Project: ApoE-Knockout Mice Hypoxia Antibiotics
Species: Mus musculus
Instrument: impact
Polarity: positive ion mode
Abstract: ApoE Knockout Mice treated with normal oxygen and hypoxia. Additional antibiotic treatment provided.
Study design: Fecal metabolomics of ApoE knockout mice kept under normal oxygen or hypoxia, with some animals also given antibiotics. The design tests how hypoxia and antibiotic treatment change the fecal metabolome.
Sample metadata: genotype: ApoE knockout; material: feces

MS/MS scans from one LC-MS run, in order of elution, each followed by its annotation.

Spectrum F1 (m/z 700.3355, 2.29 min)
180.101:733[C10H14NO2+] 181.106:88 243.148:118[C15H19N2O+] 273.089:122 285.089:137 285.158:257 287.105:489 303.169:340[C17H23N2O3+] 304.172:72 410.174:999 411.176:208 451.175:87 575.252:220 576.253:85
Best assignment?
C35H50N5O8S+; most likely C35H49N5O8S as [M+H]+. No structure assigned.
Structure candidates for C35H49N5O8S [M+H]+, most likely first: CCC1=C(C)C(Cc2[nH]c(Cc3[nH]c(CC4NC(=O)C(C)=C4CC)c(C)c3CCC(=O)O)c(CCC(=O)NCCS(=O)(=O)O)c2C)NC1=O (in silico), p=6%; CCC1=C(C)C(Cc2[nH]c(Cc3[nH]c(CC4NC(=O)C(C)=C4CC)c(C)c3CCC(=O)NCCS(=O)(=O)O)c(CCC(=O)O)c2C)NC1=O (in silico), p=5%; something else, p=89%

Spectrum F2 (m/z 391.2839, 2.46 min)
105.069:276[C8H9+] 107.085:273[C8H11+] 133.100:429[C10H13+] 135.116:327[C10H15+] 145.101:335[C11H13+] 147.117:435[C11H15+] 159.117:999[C12H15+] 161.132:407[C12H17+] 173.131:342[C13H17+] 185.132:262[C14H17+] 199.147:437[C15H19+ (C9H20O4 lost)] 213.162:260[C16H21+ (C8H18O4 lost)] 337.251:353[C24H33O+ (3 H2O lost)] 355.262:985[C24H35O2+ (2 H2O lost)]
Identity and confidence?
The ion is C24H39O4+.

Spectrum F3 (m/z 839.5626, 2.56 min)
161.128:45 353.244:45 355.261:146[C24H35O2+] 356.266:47 373.272:98[C24H37O3+] 374.273:52 397.305:43[C25H42NaO2+] 429.261:226 430.264:47 431.276:999 432.278:259 433.279:52 449.286:94 472.301:59
Identity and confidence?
The ion is C48H80NaO10+.

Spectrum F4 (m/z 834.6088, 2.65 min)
355.263:864 356.266:188 373.274:999[C24H37O3+] 374.276:191 391.283:57[C24H39O4+] 426.321:187[C24H44NO5+] 427.323:45 429.260:114[C26H37O5+] 431.275:55[C26H39O5+]
What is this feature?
The ion is C48H84NO10+. Class: Steroids and steroid derivatives.

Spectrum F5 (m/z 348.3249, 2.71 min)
91.054:441[C7H7+] 92.057:131 118.071:48 119.062:42 139.077:41 149.136:55 238.252:51[C16H32N+ (C7H10O lost)] 240.269:45 256.263:999[C16H34NO+ (C7H8 lost)] 257.267:145 258.262:56 293.929:42 348.325:808[C23H42NO+ (precursor)]
Identity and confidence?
The ion is C23H42NO+.

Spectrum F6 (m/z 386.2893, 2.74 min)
81.070:133[C6H9+] 85.026:110 85.064:69[C5H9O+] 95.085:855[C7H11+] 96.088:71 97.100:97[C7H13+] 109.101:796[C8H13+] 110.104:91 123.115:209[C9H15+] 144.100:374 165.162:228[C12H21+] 183.172:241[C12H23O+] 184.177:65 386.289:999[C21H40NO5+ (precursor)]
Which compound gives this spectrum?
The ion is C21H40NO5+.

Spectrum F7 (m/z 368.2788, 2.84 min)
85.027:999[C4H5O2+] 93.070:157[C7H9+] 107.084:138 109.101:182[C8H13+] 119.085:159[C9H11+] 121.102:190 133.100:174[C10H13+] 144.102:364[C7H14NO2+] 159.119:176 161.133:157 189.163:279[C14H21+ (C7H17NO4 lost)] 190.166:135 222.094:146 368.279:411[C21H38NO4+ (precursor)]
Which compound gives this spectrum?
The ion is C21H38NO4+.

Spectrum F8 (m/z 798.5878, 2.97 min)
309.258:218 310.261:49 337.252:125[C24H33O+] 355.263:462[C24H35O2+] 356.265:121 373.273:860[C24H37O3+] 374.276:226 391.284:999[C24H39O4+] 392.287:239 413.266:133[C26H37O4+]
Identity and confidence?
The ion is C48H80NO8+. This ion alone may not settle the call.

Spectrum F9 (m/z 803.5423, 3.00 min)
268.263:47 355.262:130[C24H35O2+] 357.277:60[C24H37O2+] 358.286:61 373.272:92[C24H37O3+] 374.275:166 391.285:103 392.282:91 410.263:55 413.172:51 413.265:999 414.268:409 415.272:67 431.275:134
What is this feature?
The ion is C48H76NaO8+.

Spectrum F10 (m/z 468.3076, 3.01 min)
86.096:74[C5H12N+] 104.107:81[C5H14NO+] 105.067:102 119.084:86 135.120:76 145.105:70 159.118:137 184.073:999[C5H15NO4P+] 191.179:68[C14H23+] 199.146:72 213.162:70[C16H21+] 285.241:102[C17H33O3+ (C5H14NO4P lost)] 449.256:70 468.308:79[C22H47NO7P+ (precursor)]
What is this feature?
Fragments are those of a lysophosphatidylcholine. Mass fits LPC 14:0, C22H46NO7P, as [M+H]+. Branching and the place of the chain on the backbone are not determined.

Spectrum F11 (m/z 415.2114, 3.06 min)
107.085:235[C8H11+] 109.101:92[C8H13+] 119.084:999[C9H11+] 120.088:156 121.100:119[C9H13+] 135.079:240[C9H11O+] 135.117:143[C10H15+] 147.115:97[C11H15+] 161.132:100[C12H17+] 187.148:96[C14H19+] 201.163:133[C15H21+] 213.166:99 399.324:122 413.262:114
What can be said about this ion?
The ion is C24H31O6+.

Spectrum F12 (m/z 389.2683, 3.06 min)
105.070:363[C8H9+] 119.085:304[C9H11+] 121.099:246 145.101:693[C11H13+] 147.116:999[C11H15+] 157.102:248 159.117:405 161.132:416[C12H17+] 175.146:249 199.147:377[C15H19+ (C9H18O4 lost)] 213.162:398[C16H21+ (C8H16O4 lost)] 307.241:272[C23H31+ (CH6O4 lost)] 325.252:612[C23H33O+ (CH2O2 + H2O lost)] 355.265:372
What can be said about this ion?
The ion is C24H37O4+.
